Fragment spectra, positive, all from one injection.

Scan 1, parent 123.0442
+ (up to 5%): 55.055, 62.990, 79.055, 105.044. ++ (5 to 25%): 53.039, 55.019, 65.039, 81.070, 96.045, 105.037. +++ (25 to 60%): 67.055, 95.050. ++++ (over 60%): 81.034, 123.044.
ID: Composition C7H7O2+; not identified further. (p = 1.00). It comes off at 0.4 min.
Peaks:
  123.044: C7H7O2+ (precursor)
  95.050: C6H7O+
  81.034: C5H5O+
  67.055: C5H7+
  65.039: C5H5+
  55.019: C3H3O+
  53.039: C4H5+

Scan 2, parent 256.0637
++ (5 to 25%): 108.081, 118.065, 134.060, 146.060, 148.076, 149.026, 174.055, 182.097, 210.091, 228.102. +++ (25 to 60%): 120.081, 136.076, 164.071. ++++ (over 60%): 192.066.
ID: Ion C11H14NO4S+; neutral C11H13NO4S, RDBE 6; structure open. It comes off at 0.4 min.
Peaks:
  192.066: C10H10NO3+
  174.055: C10H8NO2+
  164.071: C9H10NO2+
  148.076: C9H10NO+
  146.060: C9H8NO+
  136.076: C8H10NO+
  134.060: C8H8NO+
  120.081: C8H10N+
  118.065: C8H8N+
  108.081: C7H10N+

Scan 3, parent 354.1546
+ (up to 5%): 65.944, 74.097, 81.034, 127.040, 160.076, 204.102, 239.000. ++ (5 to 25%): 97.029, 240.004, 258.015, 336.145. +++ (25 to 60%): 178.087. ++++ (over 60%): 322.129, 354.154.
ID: Composition C17H24NO7+; not identified further. (p = 0.98). It comes off at 0.4 min.
Peaks:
  354.154: C17H24NO7+ (precursor)
  336.145: C17H22NO6+
  322.129: C16H20NO6+
  204.102: C12H14NO2+
  178.087: C10H12NO2+
  160.076: C10H10NO+
  127.040: C6H7O3+
  97.029: C5H5O2+
  81.034: C5H5O+
  74.097: C4H12N+

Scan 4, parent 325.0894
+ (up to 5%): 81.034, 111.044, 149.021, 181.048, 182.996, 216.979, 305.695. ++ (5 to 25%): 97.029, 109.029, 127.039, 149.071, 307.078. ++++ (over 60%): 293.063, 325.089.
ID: Ion C13H18NaO8+, likely [M+Na]+ of C13H18O8; structure open. (p = 0.95). It comes off at 0.3 min.
Peaks:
  325.089: C13H18NaO8+ (precursor)
  293.063: C12H14NaO7+
  181.048: C7H10NaO4+
  127.039: C6H7O3+
  109.029: C6H5O2+
  97.029: C5H5O2+
  81.034: C5H5O+

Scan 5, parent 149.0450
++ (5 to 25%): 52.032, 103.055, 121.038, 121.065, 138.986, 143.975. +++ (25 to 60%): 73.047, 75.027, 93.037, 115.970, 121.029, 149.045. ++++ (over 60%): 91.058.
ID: Not annotated. It comes off at 1.2 min.

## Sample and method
Organisms in the study include: Botrytis cinerea, Bacillus subtilis
Acquired on: Q Exactive HF
Method: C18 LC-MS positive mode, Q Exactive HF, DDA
Dataset: Botrytis-Bacillus - Interaction
Tags: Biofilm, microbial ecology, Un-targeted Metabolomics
